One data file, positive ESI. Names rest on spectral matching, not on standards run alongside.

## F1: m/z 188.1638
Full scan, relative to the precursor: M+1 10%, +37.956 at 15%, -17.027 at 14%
(51.037,40) | (55.054,72) = C4H7+ loss of C6H15NO2 | (67.054,39) | (69.069,123) = C5H9+ loss of C5H13NO2 | (117.940,38) | (128.143,1000) = C8H18N+ loss of C2H4O2 | (136.162,36) | (188.164,51) = C10H22NO2+ precursor
What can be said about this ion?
Ion C10H22NO2+, likely [M+H]+ of C10H21NO2; structure open. Observed at 250 s. Energy setting: 35.

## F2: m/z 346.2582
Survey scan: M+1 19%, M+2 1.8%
(60.044,1000) = C2H6NO+ | (109.101,44) = C8H13+ | (142.122,37) | (155.106,34) | (160.132,116) = C8H18NO2+ loss of C10H18O3 | (173.116,105) = C9H17O3+ loss of C9H19NO2 | (196.132,37) | (211.132,58) | (232.153,69) = C11H22NO4+ loss of C7H14O | (346.258,336) = C18H36NO5+ precursor
Annotation?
Formula only (level 4): C18H35NO5, [M+H]+. Observed at 250 s. Energy setting: 35.

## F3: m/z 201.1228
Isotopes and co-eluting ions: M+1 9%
(59.060,80) = C2H7N2+ loss of C7H10O3 | (70.065,1000) = C4H8N+ loss of C5H9NO3 | (72.080,56) = C4H10N+ loss of C5H7NO3 | (184.169,48) | (201.123,55) = C9H17N2O3+ precursor
Best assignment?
Composition C9H17N2O3+; not identified further. Class: Carboxylic acids and derivatives. Observed at 250 s. Energy setting: 35.

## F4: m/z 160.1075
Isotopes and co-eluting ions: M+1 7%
(59.049,691) = C3H7O+ loss of C3H7N3O | (69.033,50) = C4H5O+ loss of C2H9N3O | (86.060,164) = C4H8NO+ loss of C2H6N2O | (101.059,1000) = C5H9O2+ loss of CH5N3 | (118.086,70) = C5H12NO2+ loss of CH2N2 | (160.107,281) = C6H14N3O2+ precursor
Annotation?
Ion C6H14N3O2+, likely [M+H]+ of C6H13N3O2; structure open. Class: Carboxylic acids and derivatives. Observed at 251 s. Energy setting: 35.
Candidates for C6H13N3O2 [M+H]+, with the chance of each: 0.49 Guanidinobutyric acid methyl ester, COC(=O)CCCNC(=N)N | 0.51 something else

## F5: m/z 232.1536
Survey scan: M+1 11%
(60.080,75) = C3H10N+ loss of C8H12O4 | (85.028,1000) = C4H5O2+ loss of C7H17NO2 | (173.080,71) = C8H13O4+ loss of C3H9N | (232.153,139) = C11H22NO4+ precursor
Which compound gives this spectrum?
C11H22NO4, seen as [M]+: CAR 4:0. Branching and the place of the chain on the backbone are not determined. Observed at 251 s. Energy setting: 35.

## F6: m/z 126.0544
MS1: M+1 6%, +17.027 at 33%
(53.038,75) = C4H5+ loss of C2H3NO2 | (54.034,31) = C3H4N+ loss of C3H4O2 | (56.049,48) = C3H6N+ loss of C3H2O2 | (70.065,36) = C4H8N+ loss of C2O2 | (71.012,69) = C3H3O2+ loss of C3H5N | (80.049,35) = C5H6N+ loss of CH2O2 | (81.033,61) = C5H5O+ loss of CH3NO | (108.044,42) = C6H6NO+ loss of H2O | (109.028,38) = C6H5O2+ loss of NH3 | (126.054,1000) = C6H8NO2+ precursor
Which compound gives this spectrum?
Ion C6H8NO2+, likely [M+H]+ of C6H7NO2; structure open. Observed at 252 s. Energy setting: 35.
Candidates for C6H7NO2 [M+H]+, with the chance of each: 0.06 2-methyl-4H-1,4-oxazepin-5-one, CC1=CNC(=O)C=CO1 | 0.04 Cc1occc(=O)c1N (in silico) | 0.03 Cc1c(N)occc1=O (in silico) | 0.87 something else

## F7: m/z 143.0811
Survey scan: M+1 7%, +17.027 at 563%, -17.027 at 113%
(51.939,35) | (55.029,101) = C2H3N2+ loss of C4H8O2 | (55.054,54) = C4H7+ loss of C2H4N2O2 | (72.080,610) = C4H10N+ loss of C2HNO2 | (84.115,31) | (93.087,35) | (97.075,156) = C5H9N2+ loss of CH2O2 | (97.079,38) | (139.142,33) | (143.081,1000) = C6H11N2O2+ precursor
What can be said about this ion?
Ion C6H11N2O2+, likely [M+H]+ of C6H10N2O2; structure open. Observed at 252 s. Energy setting: 35.
Candidates for C6H10N2O2 [M+H]+, with the chance of each: 0.19 4,5,6,7-tetrahydro-1H-1,3-diazepine-2-carboxylic acid, O=C(O)C1=NCCCCN1 | 0.04 N=C(C(=O)O)N1CCCC1 (in silico) | 0.77 something else

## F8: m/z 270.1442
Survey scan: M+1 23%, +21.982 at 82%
(68.049,281) = C4H6N+ | (72.080,765) = C4H10N+ loss of C8H10N2O4 | (86.060,536) = C4H8NO+ loss of C8H12N2O3 | (114.054,982) = C5H8NO2+ loss of C7H12N2O2 | (126.890,187) | (129.101,198) = C6H13N2O+ loss of C6H7NO3 | (142.049,211) = C6H8NO3+ loss of C6H12N2O | (181.060,635) = C8H9N2O3+ loss of C4H11NO | (252.133,1000) = C12H18N3O3+ loss of H2O
What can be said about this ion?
Ion C12H20N3O4+, likely [M+H]+ of C12H19N3O4; structure open. Observed at 252 s. Energy setting: 35.

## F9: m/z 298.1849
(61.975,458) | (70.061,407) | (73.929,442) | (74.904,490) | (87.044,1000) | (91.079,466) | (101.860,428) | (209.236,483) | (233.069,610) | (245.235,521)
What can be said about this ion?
Not annotated. Observed at 253 s. Energy setting: 35.

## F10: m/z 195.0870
(89.059,788) | (101.059,65) = C5H9O2+ loss of C3H2N4 | (133.085,138) | (136.046,81) | (137.045,1000) = C5H5N4O+ loss of C3H6O | (145.105,79) | (177.076,472) = C8H9N4O+ loss of H2O | (195.087,428) = C8H11N4O2+ precursor
Annotation?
Ion C8H11N4O2+, likely [M+H]+ of C8H10N4O2; structure open. Observed at 253 s. Energy setting: 35.
Candidates for C8H10N4O2 [M+H]+, with the chance of each: 0.17 9-(3-hydroxypropyl)-1H-purin-6-one, O=c1[nH]cnc2c1ncn2CCCO | 0.11 O=c1c2[nH]cnc2ncn1CCCO (in silico) | 0.03 OCCCOc1ncnc2nc[nH]c12 (in silico) | 0.69 something else

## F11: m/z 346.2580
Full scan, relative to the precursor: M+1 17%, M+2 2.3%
(60.044,1000) = C2H6NO+ | (109.100,40) | (142.122,38) | (155.106,42) = C9H15O2+ loss of C9H21NO3 | (160.132,116) = C8H18NO2+ loss of C10H18O3 | (173.116,93) = C9H17O3+ loss of C9H19NO2 | (196.132,35) | (211.132,62) | (232.153,91) = C11H22NO4+ loss of C7H14O | (346.258,354) = C18H36NO5+ precursor
What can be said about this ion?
Level 4: C18H35NO5 | [M+H]+. Observed at 253 s. Energy setting: 35.

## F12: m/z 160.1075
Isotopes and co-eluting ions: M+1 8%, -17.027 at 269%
(53.940,32) | (59.049,739) = C3H7O+ loss of C3H7N3O | (86.059,128) = C4H8NO+ loss of C2H6N2O | (90.903,34) | (92.052,50) | (101.059,1000) = C5H9O2+ loss of CH5N3 | (118.086,51) = C5H12NO2+ loss of CH2N2 | (140.999,32) | (160.107,294) = C6H14N3O2+ precursor
Annotation?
Ion C6H14N3O2+, likely [M+H]+ of C6H13N3O2; structure open. Observed at 254 s. Energy setting: 35.
Candidates for C6H13N3O2 [M+H]+, with the chance of each: 0.49 Guanidinobutyric acid methyl ester, COC(=O)CCCNC(=N)N | 0.51 something else

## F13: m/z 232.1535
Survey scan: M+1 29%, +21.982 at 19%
(61.946,65) | (62.889,74) | (64.919,64) | (77.101,81) | (85.028,1000) = C4H5O2+ loss of C7H17NO2 | (141.073,94) | (162.964,93) | (173.080,93) = C8H13O4+ loss of C3H9N | (224.277,79) | (232.153,230) = C11H22NO4+ precursor
Best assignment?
Composition C11H22NO4+; not identified further. Observed at 254 s. Energy setting: 35.

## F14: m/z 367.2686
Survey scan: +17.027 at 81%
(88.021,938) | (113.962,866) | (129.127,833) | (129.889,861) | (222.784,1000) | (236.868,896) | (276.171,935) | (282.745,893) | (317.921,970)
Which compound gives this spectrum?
Not annotated. Observed at 255 s. Energy setting: 35.

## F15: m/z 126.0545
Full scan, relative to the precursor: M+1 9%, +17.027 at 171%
(53.038,94) = C4H5+ loss of C2H3NO2 | (54.034,41) = C3H4N+ loss of C3H4O2 | (55.054,37) = C4H7+ loss of C2HNO2 | (56.049,71) = C3H6N+ loss of C3H2O2 | (70.065,32) = C4H8N+ loss of C2O2 | (71.012,82) = C3H3O2+ loss of C3H5N | (80.049,45) = C5H6N+ loss of CH2O2 | (81.033,82) = C5H5O+ loss of CH3NO | (108.044,38) = C6H6NO+ loss of H2O | (126.054,1000) = C6H8NO2+ precursor
Identity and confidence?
Ion C6H8NO2+, likely [M+H]+ of C6H7NO2; structure open. Observed at 255 s. Energy setting: 35.
Candidates for C6H7NO2 [M+H]+, with the chance of each: 0.06 2-methyl-4H-1,4-oxazepin-5-one, CC1=CNC(=O)C=CO1 | 0.04 Cc1occc(=O)c1N (in silico) | 0.03 Cc1c(N)occc1=O (in silico) | 0.87 something else

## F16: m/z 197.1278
(55.943,129) | (55.945,144) | (80.039,137) | (81.044,305) = C4H5N2+ loss of C6H12O2 | (82.052,421) | (95.060,260) = C5H7N2+ loss of C5H10O2 | (151.095,140) | (151.122,441) = C9H15N2+ loss of CH2O2 | (179.117,1000) = C10H15N2O+ loss of H2O | (197.128,795) = C10H17N2O2+ precursor
What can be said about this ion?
Ion C10H17N2O2+, likely [M+H]+ of C10H16N2O2; structure open. Class: Fatty Acyls. Observed at 256 s. Energy setting: 35.
Candidates for C10H16N2O2 [M+H]+, with the chance of each: 0.48 7-(1H-imidazol-5-yl)heptanoic acid, O=C(O)CCCCCCc1cnc[nH]1 | 0.05 7-(1H-imidazol-2-yl)heptanoic acid, O=C(O)CCCCCCc1ncc[nH]1 | 0.47 something else

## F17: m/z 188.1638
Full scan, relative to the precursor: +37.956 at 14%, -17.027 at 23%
(55.054,151) = C4H7+ loss of C6H15NO2 | (64.037,103) | (69.069,259) = C5H9+ loss of C5H13NO2 | (87.085,123) | (121.937,100) | (128.143,1000) = C8H18N+ loss of C2H4O2
What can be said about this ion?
Ion C10H22NO2+, likely [M+H]+ of C10H21NO2; structure open. Observed at 257 s. Energy setting: 35.

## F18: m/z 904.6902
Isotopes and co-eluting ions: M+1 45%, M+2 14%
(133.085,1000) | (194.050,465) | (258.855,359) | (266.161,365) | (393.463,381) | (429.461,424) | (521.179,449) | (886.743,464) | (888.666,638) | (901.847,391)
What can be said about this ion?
Unassigned. Observed at 258 s. Energy setting: 35.

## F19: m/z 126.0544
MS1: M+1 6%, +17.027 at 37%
(53.038,91) = C4H5+ loss of C2H3NO2 | (54.034,35) = C3H4N+ loss of C3H4O2 | (55.054,26) = C4H7+ loss of C2HNO2 | (56.049,58) = C3H6N+ loss of C3H2O2 | (71.012,68) = C3H3O2+ loss of C3H5N | (80.049,36) = C5H6N+ loss of CH2O2 | (81.033,76) = C5H5O+ loss of CH3NO | (98.060,26) = C5H8NO+ loss of CO | (108.044,34) = C6H6NO+ loss of H2O | (126.054,1000) = C6H8NO2+ precursor
Identity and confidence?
Ion C6H8NO2+, likely [M+H]+ of C6H7NO2; structure open. Observed at 259 s. Energy setting: 35.
Candidates for C6H7NO2 [M+H]+, with the chance of each: 0.06 2-methyl-4H-1,4-oxazepin-5-one, CC1=CNC(=O)C=CO1 | 0.04 Cc1occc(=O)c1N (in silico) | 0.03 Cc1c(N)occc1=O (in silico) | 0.87 something else

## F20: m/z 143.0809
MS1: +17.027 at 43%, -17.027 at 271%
(55.029,103) = C2H3N2+ loss of C4H8O2 | (56.038,55) | (72.080,555) = C4H10N+ loss of C2HNO2 | (80.079,60) | (97.076,152) = C5H9N2+ loss of CH2O2 | (132.123,64) | (132.995,54) | (143.081,1000) = C6H11N2O2+ precursor
What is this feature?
Ion C6H11N2O2+, likely [M+H]+ of C6H10N2O2; structure open. Observed at 259 s. Energy setting: 35.
Candidates for C6H10N2O2 [M+H]+, with the chance of each: 0.18 4,5,6,7-tetrahydro-1H-1,3-diazepine-2-carboxylic acid, O=C(O)C1=NCCCCN1 | 0.04 N=C(C(=O)O)N1CCCC1 (in silico) | 0.78 something else

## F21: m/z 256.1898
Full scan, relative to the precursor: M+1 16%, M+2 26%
(66.039,94) | (88.039,98) = C3H6NO2+ loss of C11H20O | (89.059,189) | (196.169,1000) = C12H22NO+ loss of C2H4O2 | (256.190,548) = C14H26NO3+ precursor
What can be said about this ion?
Composition C14H26NO3+; not identified further. Observed at 259 s. Energy setting: 35.

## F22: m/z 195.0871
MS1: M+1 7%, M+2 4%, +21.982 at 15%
(89.059,143) | (94.065,40) = C6H8N+ loss of C2H3N3O2 | (95.068,41) | (110.035,39) | (137.045,1000) = C5H5N4O+ loss of C3H6O | (195.087,402) = C8H11N4O2+ precursor
Best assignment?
Ion C8H11N4O2+, likely [M+H]+ of C8H10N4O2; structure open. Observed at 261 s. Energy setting: 35.
Candidates for C8H10N4O2 [M+H]+, with the chance of each: 0.18 9-(3-hydroxypropyl)-1H-purin-6-one, O=c1[nH]cnc2c1ncn2CCCO | 0.05 9-(2-hydroxypropyl)-1H-purin-6-one, CC(O)Cn1cnc2c(=O)[nH]cnc21 | 0.04 OCCCOc1ncnc2nc[nH]c12 (in silico) | 0.73 something else

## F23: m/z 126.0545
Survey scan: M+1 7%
(53.038,112) = C4H5+ loss of C2H3NO2 | (54.034,37) = C3H4N+ loss of C3H4O2 | (56.049,78) = C3H6N+ loss of C3H2O2 | (57.033,22) = C3H5O+ loss of C3H3NO | (71.012,81) = C3H3O2+ loss of C3H5N | (80.049,46) = C5H6N+ loss of CH2O2 | (81.033,58) = C5H5O+ loss of CH3NO | (108.044,37) = C6H6NO+ loss of H2O | (109.028,25) = C6H5O2+ loss of NH3 | (126.054,1000) = C6H8NO2+ precursor
What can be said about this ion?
Ion C6H8NO2+, likely [M+H]+ of C6H7NO2; structure open. Observed at 261 s. Energy setting: 35.
Candidates for C6H7NO2 [M+H]+, with the chance of each: 0.06 2-methyl-4H-1,4-oxazepin-5-one, CC1=CNC(=O)C=CO1 | 0.04 Cc1occc(=O)c1N (in silico) | 0.03 Cc1c(N)occc1=O (in silico) | 0.87 something else

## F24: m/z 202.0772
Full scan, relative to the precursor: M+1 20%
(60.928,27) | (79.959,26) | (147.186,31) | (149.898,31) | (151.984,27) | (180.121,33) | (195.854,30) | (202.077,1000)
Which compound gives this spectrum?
No annotation. Observed at 261 s. Energy setting: 35.

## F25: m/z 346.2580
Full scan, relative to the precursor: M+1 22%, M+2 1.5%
(60.044,1000) = C2H6NO+ | (109.101,56) = C8H13+ | (142.122,35) | (155.106,62) = C9H15O2+ loss of C9H21NO3 | (160.132,86) = C8H18NO2+ loss of C10H18O3 | (173.116,135) = C9H17O3+ loss of C9H19NO2 | (196.132,45) | (211.132,41) | (232.154,65) = C11H22NO4+ loss of C7H14O | (346.258,297) = C18H36NO5+ precursor
Annotation?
C18H36NO5+ fits the precursor and fragments; [M+H]+ of C18H35NO5. Structure not assigned. Observed at 262 s. Energy setting: 35.

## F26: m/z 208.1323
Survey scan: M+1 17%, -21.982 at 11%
(55.898,79) | (58.068,72) | (84.921,98) | (94.065,772) = C6H8N+ loss of C6H10O2 | (186.870,73) | (208.132,1000) = C12H18NO2+ precursor
Best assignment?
Composition C12H18NO2+; not identified further. Observed at 263 s. Energy setting: 35.

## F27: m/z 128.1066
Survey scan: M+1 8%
(70.065,1000) = C4H8N+ loss of C3H6O
Annotation?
Composition C7H14NO+; not identified further. Observed at 264 s. Energy setting: 35.
Candidates for C7H13NO [M+H]+, with the chance of each: 0.13 1-[(2R)-Pyrrolidin-2-yl]propan-2-one, CC(=O)CC1CCCN1 | 0.04 4-(azetidin-1-yl)butan-2-one, CC(=O)CCN1CCC1 | 0.83 something else

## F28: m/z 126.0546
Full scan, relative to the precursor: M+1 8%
(53.038,85) = C4H5+ loss of C2H3NO2 | (54.034,33) = C3H4N+ loss of C3H4O2 | (56.049,63) = C3H6N+ loss of C3H2O2 | (68.997,27) = C3HO2+ loss of C3H7N | (71.012,82) = C3H3O2+ loss of C3H5N | (80.049,32) = C5H6N+ loss of CH2O2 | (81.033,72) = C5H5O+ loss of CH3NO | (108.044,42) = C6H6NO+ loss of H2O | (109.028,29) = C6H5O2+ loss of NH3 | (126.054,1000) = C6H8NO2+ precursor
Identity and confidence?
Ion C6H8NO2+, likely [M+H]+ of C6H7NO2; structure open. Observed at 264 s. Energy setting: 35.
Candidates for C6H7NO2 [M+H]+, with the chance of each: 0.06 2-methyl-4H-1,4-oxazepin-5-one, CC1=CNC(=O)C=CO1 | 0.04 Cc1occc(=O)c1N (in silico) | 0.03 Cc1c(N)occc1=O (in silico) | 0.87 something else

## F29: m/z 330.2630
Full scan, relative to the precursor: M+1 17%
(67.054,131) = C5H7+ | (71.085,327) = C5H11+ | (97.101,244) = C7H13+ | (98.984,225) | (109.101,134) = C8H13+ | (125.095,229) = C8H13O+ | (189.111,132) = C9H17O4+ loss of C9H19N | (294.242,170) = C18H32NO2+ loss of 2 H2O | (312.252,269) = C18H34NO3+ loss of H2O | (330.263,1000) = C18H36NO4+ precursor
Best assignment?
Composition C18H36NO4+; not identified further. Observed at 264 s. Energy setting: 35.

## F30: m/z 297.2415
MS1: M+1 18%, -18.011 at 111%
(67.054,923) = C5H7+ | (178.968,687) | (234.763,767) | (279.231,1000) = C18H31O2+ loss of H2O
What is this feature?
Composition C18H33O3+; not identified further. Observed at 265 s. Energy setting: 35.

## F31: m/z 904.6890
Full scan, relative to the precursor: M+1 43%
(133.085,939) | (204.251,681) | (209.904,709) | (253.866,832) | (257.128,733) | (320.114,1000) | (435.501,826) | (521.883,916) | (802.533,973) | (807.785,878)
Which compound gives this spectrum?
Unassigned. Observed at 266 s. Energy setting: 35.

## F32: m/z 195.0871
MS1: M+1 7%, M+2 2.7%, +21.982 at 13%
(89.059,50) | (110.034,44) = C4H4N3O+ loss of C4H7NO | (119.035,31) | (137.045,1000) = C5H5N4O+ loss of C3H6O | (195.087,468) = C8H11N4O2+ precursor
Identity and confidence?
Ion C8H11N4O2+, likely [M+H]+ of C8H10N4O2; structure open. Observed at 267 s. Energy setting: 35.
Candidates for C8H10N4O2 [M+H]+, with the chance of each: 0.18 9-(3-hydroxypropyl)-1H-purin-6-one, O=c1[nH]cnc2c1ncn2CCCO | 0.05 9-(2-hydroxypropyl)-1H-purin-6-one, CC(O)Cn1cnc2c(=O)[nH]cnc21 | 0.04 OCCCOc1ncnc2nc[nH]c12 (in silico) | 0.73 something else

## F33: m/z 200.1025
(57.070,102) = C4H9+ loss of C4H5N3O3 | (70.065,1000) = C4H8N+ loss of C4H6N2O3 | (74.096,56) = C4H12N+ loss of C4H2N2O3 | (89.951,39) | (100.075,38) | (115.086,94) = C5H11N2O+ loss of C3H3NO2 | (116.093,32) | (127.086,43) = C6H11N2O+ loss of C2H3NO2 | (130.834,33) | (155.081,48) = C7H11N2O2+ loss of CH3NO
What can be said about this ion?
Ion C8H14N3O3+, likely [M+H]+ of C8H13N3O3; structure open. Class: Carboxylic acids and derivatives. Observed at 267 s. Energy setting: 35.
Candidates for C8H13N3O3 [M+H]+, with the chance of each: 0.42 1-(2-formamidoacetyl)pyrrolidine-2-carboxamide, NC(=O)C1CCCN1C(=O)CNC=O | 0.58 something else

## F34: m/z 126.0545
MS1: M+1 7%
(53.038,74) = C4H5+ loss of C2H3NO2 | (54.034,41) = C3H4N+ loss of C3H4O2 | (56.049,75) = C3H6N+ loss of C3H2O2 | (70.065,28) = C4H8N+ loss of C2O2 | (71.012,73) = C3H3O2+ loss of C3H5N | (80.049,51) = C5H6N+ loss of CH2O2 | (81.033,61) = C5H5O+ loss of CH3NO | (108.044,37) = C6H6NO+ loss of H2O | (109.028,30) = C6H5O2+ loss of NH3 | (126.054,1000) = C6H8NO2+ precursor
Annotation?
Composition C6H8NO2+; not identified further. Observed at 267 s. Energy setting: 35.

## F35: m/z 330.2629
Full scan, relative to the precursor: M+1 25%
(67.054,163) = C5H7+ | (71.085,344) = C5H11+ | (81.070,300) = C6H9+ | (97.101,374) = C7H13+ | (98.984,459) | (125.095,432) = C8H13O+ | (189.111,469) = C9H17O4+ loss of C9H19N | (277.215,245) = C18H29O2+ loss of 2 H2O + NH3 | (312.252,178) = C18H34NO3+ loss of H2O | (330.263,1000) = C18H36NO4+ precursor
Annotation?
Composition C18H36NO4+; not identified further. Class: Fatty Acyls. Observed at 268 s. Energy setting: 35.

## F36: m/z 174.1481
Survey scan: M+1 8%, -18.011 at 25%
(55.054,622) = C4H7+ loss of C5H13NO2 | (69.070,448) = C5H9+ loss of C4H11NO2 | (81.069,256) = C6H9+ loss of C3H11NO2 | (93.069,324) = C7H9+ loss of C2H11NO2 | (97.101,198) = C7H13+ loss of C2H7NO2 | (132.080,272) | (156.138,1000) = C9H18NO+ loss of H2O | (162.117,254) | (169.130,178) | (174.148,433) = C9H20NO2+ precursor
Which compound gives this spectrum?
Composition C9H20NO2+; not identified further. Observed at 269 s. Energy setting: 35.

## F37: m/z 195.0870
(65.009,35) | (70.065,35) | (89.059,371) | (110.034,56) = C4H4N3O+ loss of C4H7NO | (119.035,45) = C5H3N4+ loss of C3H8O2 | (133.085,34) | (137.045,1000) = C5H5N4O+ loss of C3H6O | (195.087,402) = C8H11N4O2+ precursor
Identity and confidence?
Ion C8H11N4O2+, likely [M+H]+ of C8H10N4O2; structure open. Class: Imidazopyrimidines. Observed at 270 s. Energy setting: 35.
Candidates for C8H10N4O2 [M+H]+, with the chance of each: 0.18 9-(3-hydroxypropyl)-1H-purin-6-one, O=c1[nH]cnc2c1ncn2CCCO | 0.05 9-(2-hydroxypropyl)-1H-purin-6-one, CC(O)Cn1cnc2c(=O)[nH]cnc21 | 0.04 OCCCOc1ncnc2nc[nH]c12 (in silico) | 0.73 something else

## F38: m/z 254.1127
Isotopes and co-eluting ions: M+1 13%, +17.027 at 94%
(70.065,175) = C4H8N+ loss of C7H8N2O4 | (87.044,275) = C4H7O2+ loss of C7H9N3O2 | (98.059,1000) = C5H8NO+ loss of C6H8N2O3 | (126.054,628) = C6H8NO2+ loss of C5H8N2O2 | (169.096,421) = C8H13N2O2+ loss of C3H3NO2 | (196.101,146) | (197.091,173) = C9H13N2O3+ loss of C2H3NO | (207.136,126)
What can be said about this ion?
Composition C11H16N3O4+; not identified further. Observed at 270 s. Energy setting: 35.

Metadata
Organism: Homo sapiens
Acquired on: Obitrap ID-X Tribrid
Study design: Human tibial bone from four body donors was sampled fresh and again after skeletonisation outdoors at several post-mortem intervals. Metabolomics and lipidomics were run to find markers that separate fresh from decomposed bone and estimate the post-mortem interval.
Sample metadata: method: HILIC, positive ESI, metabolomics; time: 872 days post-mortem; material: tibial bone; clinical group: deceased body donor; decomposition stage: Skeletonised
Project: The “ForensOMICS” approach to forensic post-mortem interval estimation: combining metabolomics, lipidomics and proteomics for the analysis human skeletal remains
